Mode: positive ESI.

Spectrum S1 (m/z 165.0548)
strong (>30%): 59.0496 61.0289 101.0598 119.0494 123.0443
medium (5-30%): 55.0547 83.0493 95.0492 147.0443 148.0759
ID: Ion formula C9H9O3+; adduct and structure open. Confidence 0.98. Retention time: 21 s.
Assigned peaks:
- 147.0443: C9H7O2+ loss of H2O
- 123.0443: C7H7O2+ loss of C2H2O
- 119.0494: C8H7O+ loss of CH2O2
- 95.0492: C6H7O+ loss of C3H2O2
- 83.0493: C5H7O+ loss of C4H2O2
- 61.0289: C2H5O2+ loss of C7H4O

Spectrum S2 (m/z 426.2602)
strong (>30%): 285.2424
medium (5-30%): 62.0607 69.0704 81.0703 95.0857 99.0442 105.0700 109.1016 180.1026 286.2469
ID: LPE 14:0, C19H40NO7P, [M+H]+; lysophosphatidylethanolamine by its class-specific fragments. Retention time: 285 s.
Assigned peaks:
- 285.2424: C17H33O3+ loss of C2H8NO4P
- 180.1026: C10H14NO2+
- 109.1016: C8H13+
- 105.0700: C8H9+
- 99.0442: C5H7O2+
- 95.0857: C7H11+
- 81.0703: C6H9+
- 69.0704: C5H9+
- 62.0607: C2H8NO+

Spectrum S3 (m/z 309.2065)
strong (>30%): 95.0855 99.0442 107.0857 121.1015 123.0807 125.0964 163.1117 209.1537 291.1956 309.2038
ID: Unknown. Retention time: 224 s.

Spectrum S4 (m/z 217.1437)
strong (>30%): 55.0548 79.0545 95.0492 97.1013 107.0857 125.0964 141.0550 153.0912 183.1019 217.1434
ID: Ion C11H21O4+, likely [M+H]+ of C11H20O4; structure open. Confidence 0.92. Retention time: 153 s.
Assigned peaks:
- 217.1434: C11H21O4+ (precursor)
- 183.1019: C10H15O3+ loss of CH6O
- 153.0912: C9H13O2+ loss of C2H8O2
- 125.0964: C8H13O+ loss of C3H8O3
- 107.0857: C8H11+ loss of C3H10O4
- 97.1013: C7H13+ loss of C4H8O4
- 95.0492: C6H7O+ loss of C5H14O3
- 79.0545: C6H7+ loss of C5H14O4
- 55.0548: C4H7+ loss of C7H14O4

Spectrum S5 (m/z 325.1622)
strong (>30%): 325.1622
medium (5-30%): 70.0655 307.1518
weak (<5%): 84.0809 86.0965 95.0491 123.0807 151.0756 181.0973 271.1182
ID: Formula only (level 4): C13H20N6O4, [M+H]+. Retention time: 140 s.
Assigned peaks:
- 325.1622: C13H21N6O4+ (precursor)
- 307.1518: C13H19N6O3+ loss of H2O
- 181.0973: C9H13N2O2+ loss of C4H8N4O2
- 151.0756: C9H11O2+ loss of C4H10N6O2
- 123.0807: C8H11O+
- 95.0491: C6H7O+
- 86.0965: C5H12N+
- 84.0809: C5H10N+
- 70.0655: C4H8N+

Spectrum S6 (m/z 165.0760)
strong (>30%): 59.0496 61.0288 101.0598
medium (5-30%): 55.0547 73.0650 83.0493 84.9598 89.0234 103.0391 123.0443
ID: Ion formula C6H13O5+; adduct and structure open. Confidence 1.00. Retention time: 23 s.
Assigned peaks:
- 103.0391: C4H7O3+ loss of C2H6O2
- 101.0598: C5H9O2+ loss of CH2O2 + H2O
- 89.0234: C3H5O3+ loss of C3H8O2
- 83.0493: C5H7O+ loss of CH6O4
- 73.0650: C4H9O+ loss of C2H4O4
- 61.0288: C2H5O2+ loss of C4H8O3
- 59.0496: C3H7O+ loss of C3H6O4
- 55.0547: C4H7+ loss of C2H6O5

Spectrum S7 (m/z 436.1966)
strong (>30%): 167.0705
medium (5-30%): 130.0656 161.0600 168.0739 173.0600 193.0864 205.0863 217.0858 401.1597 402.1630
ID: Ion C22H30NO8+, likely [M+NH4]+ of C22H26O8; structure open. Likely class: Furanoid lignans. Confidence 0.97. Retention time: 217 s.
Possible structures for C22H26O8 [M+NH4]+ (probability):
- 0.15 3,4-bis[(4-hydroxy-3,5-dimethoxyphenyl)methyl]oxolan-2-one, COc1cc(CC2COC(=O)C2Cc2cc(OC)c(O)c(OC)c2)cc(OC)c1O (in silico)
- 0.85 something else
Assigned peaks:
- 401.1597: C22H25O7+ loss of H2O + NH3
- 217.0858: C13H13O3+
- 205.0863: C12H13O3+
- 193.0864: C11H13O3+
- 173.0600: C11H9O2+
- 167.0705: C9H11O3+
- 161.0600: C10H9O2+

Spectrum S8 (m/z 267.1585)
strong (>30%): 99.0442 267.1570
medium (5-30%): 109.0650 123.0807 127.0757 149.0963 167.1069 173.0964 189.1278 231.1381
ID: No confident match or formula. Retention time: 166 s.

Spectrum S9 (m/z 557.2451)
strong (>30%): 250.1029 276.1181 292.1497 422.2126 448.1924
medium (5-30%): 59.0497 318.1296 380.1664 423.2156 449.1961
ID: Ion C33H34FN2O5+, likely [M+H]+ of C33H33FN2O5; structure open. Likely class: Pyrroles. Confidence 0.94. Retention time: 264 s.
Possible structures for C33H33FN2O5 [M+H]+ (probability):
- 0.14 O-Hydroxyatorvastatin lactone, CC(C)c1c(C(=O)Nc2ccccc2O)c(-c2ccccc2)c(-c2ccc(F)cc2)n1CCC1CC(O)CC(=O)O1
- 0.09 P-Hydroxyatorvastatin lactone, CC(C)c1c(C(=O)Nc2ccc(O)cc2)c(-c2ccccc2)c(-c2ccc(F)cc2)n1CCC1CC(O)CC(=O)O1
- 0.77 something else
Assigned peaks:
- 318.1296: C21H17FNO+
- 292.1497: C20H19FN+
- 276.1181: C19H15FN+
- 250.1029: C17H13FN+
- 59.0497: C3H7O+

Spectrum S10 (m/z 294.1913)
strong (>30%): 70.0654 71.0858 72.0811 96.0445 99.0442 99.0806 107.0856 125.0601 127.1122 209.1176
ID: Ion formula C13H28NO6+; adduct and structure open. Confidence 0.97. Retention time: 156 s.
Assigned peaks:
- 209.1176: C12H17O3+ loss of CH11NO3
- 127.1122: C8H15O+ loss of C5H13NO5
- 125.0601: C7H9O2+ loss of C6H19NO4
- 107.0856: C8H11+ loss of C5H17NO6
- 99.0806: C6H11O+ loss of C7H17NO5
- 99.0442: C5H7O2+ loss of C8H21NO4
- 71.0858: C5H11+

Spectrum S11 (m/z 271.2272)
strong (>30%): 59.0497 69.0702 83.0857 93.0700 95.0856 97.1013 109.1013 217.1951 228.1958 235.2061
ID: Level 3: related to the [M+H]+ ion of Nephrosteranic acid, CCCCCCCCCCCC1OC(=O)C(C)C1C(=O)O, with -CO (-27.9949 Da). Formula C16H30O3, [M+H]+. The scaffold is a hypothesis. Retention time: 245 s.
Assigned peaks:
- 235.2061: C16H27O+ loss of 2 H2O
- 217.1951: C16H25+ loss of 3 H2O
- 109.1013: C8H13+ loss of C8H18O3
- 97.1013: C7H13+ loss of C9H18O3
- 95.0856: C7H11+ loss of C9H20O3
- 93.0700: C7H9+ loss of C9H22O3
- 83.0857: C6H11+ loss of C10H20O3
- 69.0702: C5H9+

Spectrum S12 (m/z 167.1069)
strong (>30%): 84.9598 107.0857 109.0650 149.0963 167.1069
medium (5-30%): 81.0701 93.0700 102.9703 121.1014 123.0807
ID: Ion formula C10H15O2+; adduct and structure open. Confidence 1.00. Retention time: 159 s.
Assigned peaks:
- 167.1069: C10H15O2+ (precursor)
- 149.0963: C10H13O+ loss of H2O
- 123.0807: C8H11O+ loss of C2H4O
- 121.1014: C9H13+ loss of CH2O2
- 109.0650: C7H9O+ loss of C3H6O
- 107.0857: C8H11+ loss of C2H4O2
- 93.0700: C7H9+ loss of C3H6O2
- 81.0701: C6H9+ loss of C4H6O2

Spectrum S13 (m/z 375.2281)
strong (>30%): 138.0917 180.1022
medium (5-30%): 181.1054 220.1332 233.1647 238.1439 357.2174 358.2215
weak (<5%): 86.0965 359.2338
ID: Ion formula C21H31N2O4+; adduct and structure open. Confidence 0.98. Retention time: 143 s.
Assigned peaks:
- 357.2174: C21H29N2O3+ loss of H2O
- 238.1439: C13H20NO3+ loss of C8H11NO
- 233.1647: C14H21N2O+ loss of C7H10O3
- 220.1332: C13H18NO2+ loss of C8H13NO2
- 180.1022: C10H14NO2+ loss of C11H17NO2
- 138.0917: C8H12NO+
- 86.0965: C5H12N+

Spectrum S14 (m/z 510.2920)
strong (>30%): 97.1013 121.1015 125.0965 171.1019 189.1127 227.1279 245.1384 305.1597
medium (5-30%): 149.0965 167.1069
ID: Ion C23H44NO11+, likely [M+NH4]+ of C23H40O11; structure open. Confidence 0.98. Retention time: 221 s.
Assigned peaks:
- 305.1597: C14H25O7+
- 245.1384: C12H21O5+
- 227.1279: C12H19O4+
- 189.1127: C9H17O4+
- 171.1019: C9H15O3+
- 167.1069: C10H15O2+
- 149.0965: C10H13O+
- 125.0965: C8H13O+
- 121.1015: C9H13+
- 97.1013: C7H13+

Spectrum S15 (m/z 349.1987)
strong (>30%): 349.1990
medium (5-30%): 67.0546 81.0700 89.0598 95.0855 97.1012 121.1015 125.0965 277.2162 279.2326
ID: Ion C18H30NaO5+, likely [M+Na]+ of C18H30O5; structure open. Confidence 0.92. Retention time: 269 s.
Assigned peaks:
- 349.1990: C18H30NaO5+ (precursor)
- 125.0965: C8H13O+
- 121.1015: C9H13+
- 97.1012: C7H13+
- 95.0855: C7H11+
- 81.0700: C6H9+
- 67.0546: C5H7+

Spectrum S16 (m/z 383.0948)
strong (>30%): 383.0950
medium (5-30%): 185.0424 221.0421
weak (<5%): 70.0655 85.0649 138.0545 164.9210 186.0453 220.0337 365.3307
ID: Ion C15H20NaO10+, likely [M+Na]+ of C15H20O10; structure open. Confidence 0.95. Retention time: 56 s.
Possible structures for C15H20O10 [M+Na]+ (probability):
- 0.14 Glucosyringic acid, COc1cc(C(=O)O)cc(OC)c1OC1OC(CO)C(O)C(O)C1O
- 0.08 Benzoic acid + 1O, 2MeO, O-Hex, COc1cc(C(=O)OC2OC(CO)C(O)C(O)C2O)cc(OC)c1O
- 0.03 COc1cc(C(=O)OC2OC(CO)C(O)C(O)C2O)cc(O)c1OC
- 0.75 something else
Assigned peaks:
- 383.0950: C15H20NaO10+ (precursor)
- 221.0421: C9H10NaO5+ loss of C6H10O5
- 185.0424: C6H10NaO5+ loss of C9H10O5
- 85.0649: C5H9O+

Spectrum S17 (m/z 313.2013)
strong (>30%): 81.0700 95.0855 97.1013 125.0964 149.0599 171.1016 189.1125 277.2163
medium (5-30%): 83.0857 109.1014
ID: Ion formula probably C17H29O5+. Confidence 0.88. Retention time: 263 s.
Assigned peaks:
- 189.1125: C9H17O4+ loss of C8H12O
- 171.1016: C9H15O3+ loss of C8H14O2
- 149.0599: C9H9O2+ loss of C8H20O3
- 125.0964: C8H13O+ loss of C9H16O4
- 109.1014: C8H13+
- 97.1013: C7H13+
- 95.0855: C7H11+
- 83.0857: C6H11+
- 81.0700: C6H9+

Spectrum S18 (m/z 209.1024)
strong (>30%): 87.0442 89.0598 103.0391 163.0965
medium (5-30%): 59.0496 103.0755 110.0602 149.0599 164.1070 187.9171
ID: Ion formula C8H17O6+; adduct and structure open. Confidence 0.97. Retention time: 34 s.
Assigned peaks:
- 163.0965: C7H15O4+ loss of CH2O2
- 103.0755: C5H11O2+ loss of C3H6O4
- 103.0391: C4H7O3+ loss of C4H10O3
- 89.0598: C4H9O2+ loss of C4H8O4
- 87.0442: C4H7O2+ loss of C4H10O4
- 59.0496: C3H7O+ loss of C5H10O5

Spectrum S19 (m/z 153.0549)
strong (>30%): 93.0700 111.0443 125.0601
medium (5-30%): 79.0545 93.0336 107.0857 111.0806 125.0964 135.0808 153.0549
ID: Ion formula C8H9O3+; adduct and structure open. Confidence 1.00. Retention time: 147 s.
Assigned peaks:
- 153.0549: C8H9O3+ (precursor)
- 125.0601: C7H9O2+ loss of CO
- 111.0443: C6H7O2+ loss of C2H2O
- 93.0336: C6H5O+ loss of C2H4O2
- 79.0545: C6H7+ loss of C2H2O3

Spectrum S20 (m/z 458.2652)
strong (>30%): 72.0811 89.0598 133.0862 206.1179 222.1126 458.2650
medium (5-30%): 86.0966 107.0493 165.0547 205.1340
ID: Ion C25H36N3O5+, likely [M+H]+ of C25H35N3O5; structure open. Likely class: Phenols. Confidence 0.96. Retention time: 150 s.
Possible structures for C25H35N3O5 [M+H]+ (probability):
- 0.10 NCCCCN(CCCNC(=O)CCc1ccc(O)cc1)C(=O)CCc1ccc(O)c(O)c1 (in silico)
- 0.06 NCCCCN(CCCNC(=O)CCc1ccc(O)c(O)c1)C(=O)CCc1ccc(O)cc1 (in silico)
- 0.84 something else
Assigned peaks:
- 458.2650: C25H36N3O5+ (precursor)
- 222.1126: C12H16NO3+
- 206.1179: C12H16NO2+
- 205.1340: C12H17N2O+
- 165.0547: C9H9O3+
- 107.0493: C7H7O+
- 86.0966: C5H12N+
- 72.0811: C4H10N+

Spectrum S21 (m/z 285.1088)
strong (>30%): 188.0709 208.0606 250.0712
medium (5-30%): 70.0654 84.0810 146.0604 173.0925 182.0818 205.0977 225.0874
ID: Ion formula probably C12H17N2O6+. Confidence 0.86. Retention time: 42 s.
Assigned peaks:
- 250.0712: C12H12NO5+ loss of H2O + NH3
- 225.0874: C10H13N2O4+ loss of C2H4O2
- 208.0606: C10H10NO4+ loss of C2H7NO2
- 205.0977: C11H13N2O2+ loss of CH4O4
- 188.0709: C11H10NO2+ loss of CH7NO4
- 182.0818: C9H12NO3+ loss of C3H5NO3
- 173.0925: C7H13N2O3+ loss of C5H4O3
- 146.0604: C9H8NO+ loss of C3H9NO5
- 84.0810: C5H10N+
- 70.0654: C4H8N+
